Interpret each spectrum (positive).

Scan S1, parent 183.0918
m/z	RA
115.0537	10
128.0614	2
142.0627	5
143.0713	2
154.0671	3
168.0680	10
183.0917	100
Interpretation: Composition C12H11N2+; not identified further. Class: Harmala alkaloids. RT 3.7 min.
Peak assignments: 183.0917 precursor | 168.0680 C11H8N2+• | 128.0614 C10H8+• | 115.0537 C9H7+ (loss of C3H4N2)

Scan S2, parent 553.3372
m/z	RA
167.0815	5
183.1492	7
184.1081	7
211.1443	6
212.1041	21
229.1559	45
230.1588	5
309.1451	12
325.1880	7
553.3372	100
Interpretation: Ion C26H45N6O7+, likely [M+H]+ of C26H44N6O7; structure open. RT 3.8 min.
Peak assignments: 553.3372 precursor | 309.1451 C15H21N2O5+ | 229.1559 C11H21N2O3+ | 211.1443 C11H19N2O2+ | 184.1081 C8H14N3O2+ | 183.1492 C10H19N2O+ | 167.0815 C8H11N2O2+

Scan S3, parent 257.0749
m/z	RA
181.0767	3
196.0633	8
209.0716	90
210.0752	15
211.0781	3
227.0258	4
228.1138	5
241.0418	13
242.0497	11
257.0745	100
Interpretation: Ion C14H13N2OS+, likely [M+H]+ of C14H12N2OS; structure open. RT 3.9 min.
Peak assignments: 257.0745 precursor | 242.0497 C13H10N2OS+• | 241.0418 C13H9N2OS+ (loss of CH4) | 227.0258 C12H7N2OS+ (loss of C2H6) | 209.0716 C13H9N2O+ (loss of CH4S)

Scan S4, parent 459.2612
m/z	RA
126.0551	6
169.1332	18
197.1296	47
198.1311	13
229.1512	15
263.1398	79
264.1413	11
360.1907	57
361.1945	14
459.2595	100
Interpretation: Ion C24H35N4O5+, likely [M+H]+ of C24H34N4O5; structure open. Class: Polypeptides. RT 3.9 min.
Possible structures for C24H34N4O5 [M+H]+ (probability): CC(C)C(N)C(=O)N1CCCC1C(=O)N1CCCC1C(=O)NC(Cc1ccccc1)C(=O)O (in silico) 23% | other 77%
Peak assignments: 459.2595 precursor | 360.1907 C19H26N3O4+ (loss of C5H9NO) | 263.1398 C14H19N2O3+ | 197.1296 C10H17N2O2+ | 169.1332 C9H17N2O+ | 126.0551 C6H8NO2+

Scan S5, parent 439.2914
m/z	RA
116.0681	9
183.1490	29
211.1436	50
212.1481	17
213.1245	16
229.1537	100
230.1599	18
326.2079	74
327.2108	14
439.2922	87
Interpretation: Ion C22H39N4O5+, likely [M+H]+ of C22H38N4O5; structure open. Class: Polypeptides. RT 3.9 min.
Possible structures for C22H38N4O5 [M+H]+ (probability): CC(C)CC(N)C(=O)N1CCCC1C(=O)N1CCCC1C(=O)NC(CC(C)C)C(=O)O 9% | CCC(C)C(N)C(=O)N1CCCC1C(=O)N1CCCC1C(=O)NC(CC(C)C)C(=O)O (in silico) 7% | CCC(C)C(NC(=O)C1CCCN1C(=O)C1CCCN1C(=O)C(N)CC(C)C)C(=O)O (in silico) 4% | CCC(C)C(N)C(=O)N1CCCC1C(=O)N1CCCC1C(=O)NC(C(=O)O)C(C)CC (in silico) 4% | other 76%
Peak assignments: 439.2922 precursor | 326.2079 C16H28N3O4+ | 229.1537 C11H21N2O3+ | 213.1245 C10H17N2O3+ | 211.1436 C11H19N2O2+ | 183.1490 C10H19N2O+

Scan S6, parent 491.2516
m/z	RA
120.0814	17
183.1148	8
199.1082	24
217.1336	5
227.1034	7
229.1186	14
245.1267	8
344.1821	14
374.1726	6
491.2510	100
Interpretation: Ion C24H35N4O7+, likely [M+H]+ of C24H34N4O7; structure open. Class: Polypeptides. RT 3.9 min.
Possible structures for C24H34N4O7 [M+H]+ (probability): CC(C)C(NC(=O)C(CCC(=O)O)NC(=O)C1CCCN1C(=O)C(N)Cc1ccccc1)C(=O)O (in silico) 23% | other 77%
Peak assignments: 491.2510 precursor | 374.1726 C19H24N3O5+ | 344.1821 C15H26N3O6+ | 245.1267 C14H17N2O2+ | 229.1186 C10H17N2O4+ | 227.1034 C10H15N2O4+ | 217.1336 C13H17N2O+ | 199.1082 C9H15N2O3+ | 120.0814 C8H10N+

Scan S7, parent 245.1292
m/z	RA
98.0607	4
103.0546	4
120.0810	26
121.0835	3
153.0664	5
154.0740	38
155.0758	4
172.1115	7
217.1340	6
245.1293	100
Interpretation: Composition C14H17N2O2+; not identified further. Class: Carboxylic acids and derivatives. May be an in-source fragment. RT 4.0 min.
Peak assignments: 245.1293 precursor | 217.1340 C13H17N2O+ (loss of CO) | 172.1115 C12H14N+ (loss of C2H3NO2) | 154.0740 C7H10N2O2+• | 153.0664 C7H9N2O2+ (loss of C7H8) | 120.0810 C8H10N+ | 103.0546 C8H7+ | 98.0607 C5H8NO+

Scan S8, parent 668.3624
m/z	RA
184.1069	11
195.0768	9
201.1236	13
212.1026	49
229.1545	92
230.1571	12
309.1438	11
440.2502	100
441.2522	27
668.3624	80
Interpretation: Ion C30H50N7O10+, likely [M+H]+ of C30H49N7O10; structure open. Class: Peptidomimetics. RT 4.0 min.
Peak assignments: 668.3624 precursor | 229.1545 C11H21N2O3+ | 212.1026 C9H14N3O3+ | 201.1236 C9H17N2O3+ | 195.0768 C9H11N2O3+ | 184.1069 C8H14N3O2+

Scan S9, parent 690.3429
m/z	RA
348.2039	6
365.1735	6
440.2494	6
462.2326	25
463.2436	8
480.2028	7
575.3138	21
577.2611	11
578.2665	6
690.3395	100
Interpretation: Ion C30H49N7NaO10+, likely [M+Na]+ of C30H49N7O10; structure open. Class: Peptidomimetics. Another ion of the same compound would help confirm this. RT 4.0 min.

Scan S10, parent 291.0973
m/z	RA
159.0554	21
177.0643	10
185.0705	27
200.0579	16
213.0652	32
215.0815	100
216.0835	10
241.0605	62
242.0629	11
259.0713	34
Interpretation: Ion C14H15N2O5+, likely [M+H]+ of C14H14N2O5; structure open. RT 4.2 min.
Peak assignments: 259.0713 C13H11N2O4+ (loss of CH4O) | 241.0605 C13H9N2O3+ (loss of CH6O2) | 215.0815 C12H11N2O2+ (loss of C2H4O3) | 213.0652 C12H9N2O2+ (loss of C2H6O3) | 200.0579 C11H8N2O2+• | 185.0705 C11H9N2O+ | 177.0643 C9H9N2O2+ | 159.0554 C9H7N2O+

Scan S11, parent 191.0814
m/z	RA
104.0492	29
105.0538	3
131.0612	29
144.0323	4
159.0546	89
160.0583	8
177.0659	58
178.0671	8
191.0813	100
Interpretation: Ion C10H11N2O2+, likely [M+H]+ of C10H10N2O2; structure open. RT 4.3 min.
Peak assignments: 191.0813 precursor | 177.0659 C9H9N2O2+ (loss of CH2) | 159.0546 C9H7N2O+ (loss of CH4O) | 131.0612 C8H7N2+ (loss of C2H4O2) | 104.0492 C7H6N+ (loss of C3H5NO2)

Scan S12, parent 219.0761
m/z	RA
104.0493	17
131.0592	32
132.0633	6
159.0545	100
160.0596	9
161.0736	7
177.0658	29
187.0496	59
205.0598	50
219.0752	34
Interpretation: Ion C11H11N2O3+, likely [M+H]+ of C11H10N2O3; structure open. RT 4.3 min.
Peak assignments: 219.0752 precursor | 205.0598 C10H9N2O3+ (loss of CH2) | 187.0496 C10H7N2O2+ (loss of CH4O) | 177.0658 C9H9N2O2+ (loss of C2H2O) | 159.0545 C9H7N2O+ (loss of C2H4O2) | 131.0592 C8H7N2+ (loss of C3H4O3) | 104.0493 C7H6N+

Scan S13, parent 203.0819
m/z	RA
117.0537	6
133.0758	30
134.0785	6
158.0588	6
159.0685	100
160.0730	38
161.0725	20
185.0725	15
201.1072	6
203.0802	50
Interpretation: Composition C11H11N2O2+; not identified further. May be an in-source fragment. RT 4.4 min.
Peak assignments: 203.0802 precursor | 159.0685 C10H9NO+• | 158.0588 C10H8NO+ (loss of CH3NO) | 133.0758 C8H9N2+ (loss of C3H2O2)

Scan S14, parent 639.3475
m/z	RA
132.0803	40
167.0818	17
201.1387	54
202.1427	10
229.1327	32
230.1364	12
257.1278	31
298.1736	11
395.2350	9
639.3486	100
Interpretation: Ion C33H47N6O7+, likely [M+H]+ of C33H46N6O7; structure open. RT 4.5 min.
Peak assignments: 639.3486 precursor | 257.1278 C15H17N2O2+ | 229.1327 C14H17N2O+ | 201.1387 C13H17N2+ | 167.0818 C8H11N2O2+ | 132.0803 C9H10N+

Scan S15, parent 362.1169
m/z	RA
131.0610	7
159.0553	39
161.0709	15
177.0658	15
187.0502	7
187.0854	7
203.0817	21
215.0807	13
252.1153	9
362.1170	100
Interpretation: Ion C17H20N3O4S+, likely [M+H]+ of C17H19N3O4S; structure open. RT 4.7 min.
Peak assignments: 362.1170 precursor | 215.0807 C12H11N2O2+ | 203.0817 C11H11N2O2+ | 187.0854 C11H11N2O+ | 187.0502 C10H7N2O2+ | 177.0658 C9H9N2O2+ | 161.0709 C9H9N2O+ | 159.0553 C9H7N2O+ | 131.0610 C8H7N2+

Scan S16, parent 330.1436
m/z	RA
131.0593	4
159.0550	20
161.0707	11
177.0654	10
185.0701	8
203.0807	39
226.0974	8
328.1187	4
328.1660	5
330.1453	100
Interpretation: Ion C17H20N3O4+, likely [M+H]+ of C17H19N3O4; structure open. RT 4.7 min.
Peak assignments: 330.1453 precursor | 226.0974 C13H12N3O+ | 203.0807 C11H11N2O2+ | 185.0701 C11H9N2O+ | 177.0654 C9H9N2O2+ | 161.0707 C9H9N2O+ | 159.0550 C9H7N2O+ | 131.0593 C8H7N2+

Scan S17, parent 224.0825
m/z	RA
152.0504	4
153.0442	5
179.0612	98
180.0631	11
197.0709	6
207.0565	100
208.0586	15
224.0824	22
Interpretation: [M+H]+, C13H9N3O, NC(=O)c1cccc2nc3ccccc3nc12, phenazine-1-carboxamide [level 2] Isomers are not excluded. (Diazanaphthalenes). RT 4.8 min.
Peak assignments: 224.0824 precursor | 207.0565 C13H7N2O+ (loss of NH3) | 197.0709 C12H9N2O+ (loss of HCN) | 179.0612 C12H7N2+ (loss of CH3NO) | 152.0504 C11H6N+ (loss of C2H4N2O)

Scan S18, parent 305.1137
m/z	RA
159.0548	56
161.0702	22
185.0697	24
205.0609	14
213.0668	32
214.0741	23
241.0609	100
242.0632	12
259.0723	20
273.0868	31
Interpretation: Ion C15H17N2O5+, likely [M+H]+ of C15H16N2O5; structure open. RT 4.9 min.
Peak assignments: 273.0868 C14H13N2O4+ (loss of CH4O) | 259.0723 C13H11N2O4+ (loss of C2H6O) | 241.0609 C13H9N2O3+ (loss of C2H8O2) | 214.0741 C12H10N2O2+• | 213.0668 C12H9N2O2+ (loss of C3H8O3) | 205.0609 C10H9N2O3+ | 185.0697 C11H9N2O+ | 161.0702 C9H9N2O+ | 159.0548 C9H7N2O+

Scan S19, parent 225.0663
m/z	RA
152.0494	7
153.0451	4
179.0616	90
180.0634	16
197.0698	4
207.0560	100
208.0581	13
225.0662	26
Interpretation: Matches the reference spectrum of phenazine-1-carboxylic acid. Formula C13H8N2O2, ion [M+H]+, structure O=C(O)c1cccc2nc3ccccc3nc12. A positional isomer or stereoisomer could give the same spectrum. Class: Organoheterocyclic compounds / Diazanaphthalenes. RT 5.4 min.
Peak assignments: 225.0662 precursor | 207.0560 C13H7N2O+ (loss of H2O) | 197.0698 C12H9N2O+ (loss of CO) | 179.0616 C12H7N2+ (loss of CH2O2) | 152.0494 C11H6N+ (loss of C2H3NO2)

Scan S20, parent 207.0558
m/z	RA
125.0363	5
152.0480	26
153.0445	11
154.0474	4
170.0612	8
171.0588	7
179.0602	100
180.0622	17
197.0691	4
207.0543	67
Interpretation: Composition C13H7N2O+; not identified further. Another ion of the same compound would help confirm this. May be an in-source fragment of S19. RT 5.4 min.
Peak assignments: 207.0543 precursor | 179.0602 C12H7N2+ (loss of CO)

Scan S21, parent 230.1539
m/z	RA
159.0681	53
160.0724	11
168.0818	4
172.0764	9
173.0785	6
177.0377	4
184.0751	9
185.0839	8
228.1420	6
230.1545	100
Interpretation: Ion C15H20NO+, likely [M+H]+ of C15H19NO; structure open. Class: Quinolines and derivatives. RT 5.5 min.
Possible structures for C15H19NO [M+H]+ (probability): 2-hexyl-1H-quinolin-4-one, CCCCCCc1cc(=O)c2ccccc2[nH]1 (in silico) 15% | 2-(2,3-dimethylbutyl)quinoline-4-one, CC(C)C(C)Cc1cc(=O)c2ccccc2[nH]1 6% | other 79%
Peak assignments: 230.1545 precursor | 172.0764 C11H10NO+ (loss of C4H10) | 168.0818 C12H10N+ (loss of C3H10O) | 159.0681 C10H9NO+•

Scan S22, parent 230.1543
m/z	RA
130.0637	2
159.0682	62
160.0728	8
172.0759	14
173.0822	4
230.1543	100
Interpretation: Ion C15H20NO+, likely [M+H]+ of C15H19NO; structure open. Class: Quinolines and derivatives. RT 5.6 min.
Possible structures for C15H19NO [M+H]+ (probability): 2-hexyl-1H-quinolin-4-one, CCCCCCc1cc(=O)c2ccccc2[nH]1 (in silico) 19% | 2-(2,3-dimethylbutyl)quinoline-4-one, CC(C)C(C)Cc1cc(=O)c2ccccc2[nH]1 7% | other 74%
Peak assignments: 230.1543 precursor | 172.0759 C11H10NO+ (loss of C4H10) | 159.0682 C10H9NO+•

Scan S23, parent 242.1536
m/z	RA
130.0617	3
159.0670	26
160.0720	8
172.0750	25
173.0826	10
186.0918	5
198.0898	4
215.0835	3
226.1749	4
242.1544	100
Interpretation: Composition C16H20NO+; not identified further. Class: Quinolines and derivatives. RT 5.7 min.
Peak assignments: 242.1544 precursor | 198.0898 C13H12NO+ (loss of C3H8) | 186.0918 C12H12NO+ (loss of C4H8) | 173.0826 C11H11NO+• | 172.0750 C11H10NO+ (loss of C5H10) | 159.0670 C10H9NO+•

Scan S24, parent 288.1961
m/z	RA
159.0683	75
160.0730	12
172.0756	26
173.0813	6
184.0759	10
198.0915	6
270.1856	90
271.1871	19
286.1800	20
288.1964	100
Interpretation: Composition C18H26NO2+; not identified further. Class: Quinolines and derivatives. RT 6.0 min.
Peak assignments: 288.1964 precursor | 270.1856 C18H24NO+ (loss of H2O) | 172.0756 C11H10NO+ | 159.0683 C10H9NO+•

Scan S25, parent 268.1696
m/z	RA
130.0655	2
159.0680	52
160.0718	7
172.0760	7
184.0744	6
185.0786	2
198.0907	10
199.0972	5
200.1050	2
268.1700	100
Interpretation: Ion C18H22NO+, likely [M+H]+ of C18H21NO; structure open. Class: Quinolines and derivatives. RT 6.1 min.
Possible structures for C18H21NO [M+H]+ (probability): 2-nona-3,6-dienyl-1H-quinolin-4-one, CCC=CCC=CCCc1cc(=O)c2ccccc2[nH]1 30% | other 70%
Peak assignments: 268.1700 precursor | 198.0907 C13H12NO+ (loss of C5H10) | 184.0744 C12H10NO+ (loss of C6H12) | 172.0760 C11H10NO+ (loss of C7H12) | 159.0680 C10H9NO+•

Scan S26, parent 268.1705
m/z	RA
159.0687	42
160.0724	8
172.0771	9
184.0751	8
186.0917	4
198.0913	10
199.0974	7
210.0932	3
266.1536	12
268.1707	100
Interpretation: Ion C18H22NO+, likely [M+H]+ of C18H21NO; structure open. Class: Quinolines and derivatives. RT 6.1 min.
Possible structures for C18H21NO [M+H]+ (probability): 2-nona-3,6-dienyl-1H-quinolin-4-one, CCC=CCC=CCCc1cc(=O)c2ccccc2[nH]1 30% | other 70%
Peak assignments: 268.1707 precursor | 199.0974 C13H13NO+• | 198.0913 C13H12NO+ (loss of C5H10) | 186.0917 C12H12NO+ (loss of C6H10) | 184.0751 C12H10NO+ (loss of C6H12) | 159.0687 C10H9NO+•

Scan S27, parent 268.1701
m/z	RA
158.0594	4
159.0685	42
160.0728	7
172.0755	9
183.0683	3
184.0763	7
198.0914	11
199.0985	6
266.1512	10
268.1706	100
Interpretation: Ion C18H22NO+, likely [M+H]+ of C18H21NO; structure open. Class: Quinolines and derivatives. RT 6.1 min.
Possible structures for C18H21NO [M+H]+ (probability): 2-nona-3,6-dienyl-1H-quinolin-4-one, CCC=CCC=CCCc1cc(=O)c2ccccc2[nH]1 30% | other 70%
Peak assignments: 268.1706 precursor | 199.0985 C13H13NO+• | 198.0914 C13H12NO+ (loss of C5H10) | 184.0763 C12H10NO+ (loss of C6H12) | 172.0755 C11H10NO+ (loss of C7H12) | 159.0685 C10H9NO+• | 158.0594 C10H8NO+

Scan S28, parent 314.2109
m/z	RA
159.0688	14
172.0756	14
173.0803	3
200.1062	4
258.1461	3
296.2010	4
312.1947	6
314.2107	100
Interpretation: Ion C20H28NO2+, likely [M+H]+ of C20H27NO2; structure open. Class: Quinolines and derivatives. RT 6.3 min.
Possible structures for C20H27NO2 [M+H]+ (probability): 2-(10-oxoundecyl)-1H-quinolin-4-one, CC(=O)CCCCCCCCCc1cc(=O)c2ccccc2[nH]1 30% | O=c1cc(CCCC=CCCCCCCO)[nH]c2ccccc12 (in silico) 3% | other 67%
Peak assignments: 314.2107 precursor | 296.2010 C20H26NO+ (loss of H2O) | 200.1062 C13H14NO+ | 172.0756 C11H10NO+ | 159.0688 C10H9NO+•

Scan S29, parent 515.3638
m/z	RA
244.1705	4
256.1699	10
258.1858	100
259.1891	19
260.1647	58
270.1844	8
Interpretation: Composition C34H47N2O2+; not identified further. RT 6.6 min.
Peak assignments: 270.1844 C18H24NO+ | 260.1647 C16H22NO2+ | 258.1858 C17H24NO+ | 256.1699 C17H22NO+

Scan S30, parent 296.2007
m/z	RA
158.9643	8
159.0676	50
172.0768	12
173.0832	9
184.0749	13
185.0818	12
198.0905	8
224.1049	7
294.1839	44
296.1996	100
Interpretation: Composition C20H26NO+; not identified further. Class: Quinolines and derivatives. RT 7.1 min.
Peak assignments: 296.1996 precursor | 198.0905 C13H12NO+ (loss of C7H14) | 184.0749 C12H10NO+ | 173.0832 C11H11NO+• | 172.0768 C11H10NO+ | 159.0676 C10H9NO+•

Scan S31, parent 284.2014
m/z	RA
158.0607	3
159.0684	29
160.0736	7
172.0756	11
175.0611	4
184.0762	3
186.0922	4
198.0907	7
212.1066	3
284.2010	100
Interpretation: Composition C19H26NO+; not identified further. Class: Quinolines and derivatives. RT 7.1 min.
Peak assignments: 284.2010 precursor | 212.1066 C14H14NO+ (loss of C5H12) | 198.0907 C13H12NO+ (loss of C6H14) | 186.0922 C12H12NO+ (loss of C7H14) | 184.0762 C12H10NO+ | 172.0756 C11H10NO+ | 159.0684 C10H9NO+• | 158.0607 C10H8NO+

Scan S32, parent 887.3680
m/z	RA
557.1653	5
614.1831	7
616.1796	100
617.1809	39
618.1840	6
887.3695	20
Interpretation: Not annotated. RT 7.1 min.

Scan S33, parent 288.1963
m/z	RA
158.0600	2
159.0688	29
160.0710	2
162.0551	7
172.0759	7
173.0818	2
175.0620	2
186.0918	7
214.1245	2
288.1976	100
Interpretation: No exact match. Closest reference: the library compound, CCCCCCCCCc1c(C)c(O)c2ccccc2[n+]1[O-] ([M+H]+ 302.2115), shifted by -14.0157 (-CH2). So [M+H]+ of C18H25NO2. Suggests one CH2 fewer (demethylated form or lower homolog). The scaffold is a hypothesis. RT 7.2 min.
Peak assignments: 288.1976 precursor | 186.0918 C12H12NO+ | 172.0759 C11H10NO+ | 162.0551 C9H8NO2+ | 159.0688 C10H9NO+• | 158.0600 C10H8NO+

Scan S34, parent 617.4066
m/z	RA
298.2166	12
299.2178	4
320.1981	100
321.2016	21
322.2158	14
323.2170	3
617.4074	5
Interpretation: Composition C40H54N2NaO2+; not identified further. Class: Prenol lipids. RT 7.5 min.
Peak assignments: 617.4074 precursor | 298.2166 C20H28NO+

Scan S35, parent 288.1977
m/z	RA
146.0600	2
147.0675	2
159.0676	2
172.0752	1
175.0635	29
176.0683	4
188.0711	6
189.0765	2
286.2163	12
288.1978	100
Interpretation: Composition C18H26NO2+; not identified further. Class: Quinolines and derivatives. RT 7.7 min.
Peak assignments: 288.1978 precursor | 188.0711 C11H10NO2+ | 175.0635 C10H9NO2+• | 172.0752 C11H10NO+ | 146.0600 C9H8NO+

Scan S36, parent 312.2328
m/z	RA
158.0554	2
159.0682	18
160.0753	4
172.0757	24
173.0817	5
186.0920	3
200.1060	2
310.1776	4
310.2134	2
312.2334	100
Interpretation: Ion C21H30NO+, likely [M+H]+ of C21H29NO; structure open. Class: Quinolines and derivatives. RT 7.9 min.
Possible structures for C21H29NO [M+H]+ (probability): 2-(3'-(2'-hexylcyclopropyl)propyl)-4-hydroxyquinoline, CCCCCCC1CC1CCCc1cc(=O)c2ccccc2[nH]1 8% | CCCCCCCCCC=CCc1cc(=O)c2ccccc2[nH]1 (in silico) 7% | other 85%
Peak assignments: 312.2334 precursor | 200.1060 C13H14NO+ | 186.0920 C12H12NO+ | 172.0757 C11H10NO+ | 160.0753 C10H10NO+ | 159.0682 C10H9NO+•

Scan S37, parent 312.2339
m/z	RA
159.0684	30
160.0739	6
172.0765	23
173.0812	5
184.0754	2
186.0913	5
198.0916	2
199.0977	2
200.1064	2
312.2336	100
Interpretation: Ion C21H30NO+, likely [M+H]+ of C21H29NO; structure open. Class: Quinolines and derivatives. RT 8.0 min.
Possible structures for C21H29NO [M+H]+ (probability): 2-(3'-(2'-hexylcyclopropyl)propyl)-4-hydroxyquinoline, CCCCCCC1CC1CCCc1cc(=O)c2ccccc2[nH]1 8% | CCCCCCCCCC=CCc1cc(=O)c2ccccc2[nH]1 (in silico) 7% | other 85%
Peak assignments: 312.2336 precursor | 200.1064 C13H14NO+ | 198.0916 C13H12NO+ | 186.0913 C12H12NO+ | 184.0754 C12H10NO+ | 172.0765 C11H10NO+ | 159.0684 C10H9NO+•

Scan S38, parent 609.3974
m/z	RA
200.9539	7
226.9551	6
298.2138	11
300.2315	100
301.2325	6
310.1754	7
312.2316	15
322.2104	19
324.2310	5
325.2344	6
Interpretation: Unassigned. RT 8.2 min.

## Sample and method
The study covers: Pseudomonas, Stenotrophomonas, Achromobacter
Mass spectrometer: maXis
Material: bacterial culture
Health: cystic fibrosis lung isolate
Title: MicrobialIsolates CFlungs
